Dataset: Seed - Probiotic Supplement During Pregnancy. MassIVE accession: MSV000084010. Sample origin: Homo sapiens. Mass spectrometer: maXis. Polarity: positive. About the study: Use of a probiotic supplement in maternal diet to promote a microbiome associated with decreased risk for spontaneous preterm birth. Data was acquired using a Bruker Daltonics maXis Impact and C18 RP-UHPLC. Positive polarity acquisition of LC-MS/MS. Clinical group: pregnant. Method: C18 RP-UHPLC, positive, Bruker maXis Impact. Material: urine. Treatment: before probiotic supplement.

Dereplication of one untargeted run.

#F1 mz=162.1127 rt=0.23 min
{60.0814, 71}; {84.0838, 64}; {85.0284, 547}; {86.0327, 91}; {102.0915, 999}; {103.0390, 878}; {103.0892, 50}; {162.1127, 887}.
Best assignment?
The ion is C7H16NO3+.
Peaks:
60.0814 C3H10N+
85.0284 C4H5O2+
102.0915 C5H12NO+
103.0390 C4H7O3+
162.1127 precursor

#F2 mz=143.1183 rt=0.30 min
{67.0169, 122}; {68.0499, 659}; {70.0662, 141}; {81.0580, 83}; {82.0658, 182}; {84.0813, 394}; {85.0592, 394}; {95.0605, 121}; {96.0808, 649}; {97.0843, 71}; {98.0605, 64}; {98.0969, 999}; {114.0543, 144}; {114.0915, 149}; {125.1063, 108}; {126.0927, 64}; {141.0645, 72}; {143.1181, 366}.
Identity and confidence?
The ion is C7H15N2O+.
Peaks:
68.0499 C4H6N+
70.0662 C4H8N+
82.0658 C5H8N+
84.0813 C5H10N+
95.0605 C5H7N2+
96.0808 C6H10N+
98.0605 C5H8NO+
98.0969 C6H12N+
114.0915 C6H12NO+
143.1181 precursor

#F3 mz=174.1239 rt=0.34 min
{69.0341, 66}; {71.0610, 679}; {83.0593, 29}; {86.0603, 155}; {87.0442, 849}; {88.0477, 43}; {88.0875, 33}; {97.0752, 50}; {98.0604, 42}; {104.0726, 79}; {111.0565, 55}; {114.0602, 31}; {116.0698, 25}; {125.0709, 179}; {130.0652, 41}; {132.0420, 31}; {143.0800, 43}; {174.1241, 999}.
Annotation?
C7H16N3O2+; most likely C7H15N3O2 as [M+H]+. No structure assigned.
Peaks:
69.0341 C4H5O+
71.0610 C3H7N2+
86.0603 C4H8NO+
87.0442 C4H7O2+
98.0604 C5H8NO+
125.0709 C6H9N2O+
174.1241 precursor

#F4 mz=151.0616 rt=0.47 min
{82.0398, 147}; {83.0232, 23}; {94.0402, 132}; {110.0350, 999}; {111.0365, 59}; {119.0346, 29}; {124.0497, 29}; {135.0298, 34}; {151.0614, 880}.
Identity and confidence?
The ion is C6H7N4O+.
Peaks:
82.0398 C3H4N3+
94.0402 C4H4N3+
110.0350 C4H4N3O+
151.0614 precursor

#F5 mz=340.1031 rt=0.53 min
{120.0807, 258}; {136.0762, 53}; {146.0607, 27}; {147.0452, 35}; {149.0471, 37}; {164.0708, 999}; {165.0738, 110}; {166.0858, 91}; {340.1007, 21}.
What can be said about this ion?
Tentative composition C15H18NO8+.
Peaks:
120.0807 C8H10N+
136.0762 C8H10NO+
164.0708 C9H10NO2+
166.0858 C9H12NO2+
340.1007 precursor
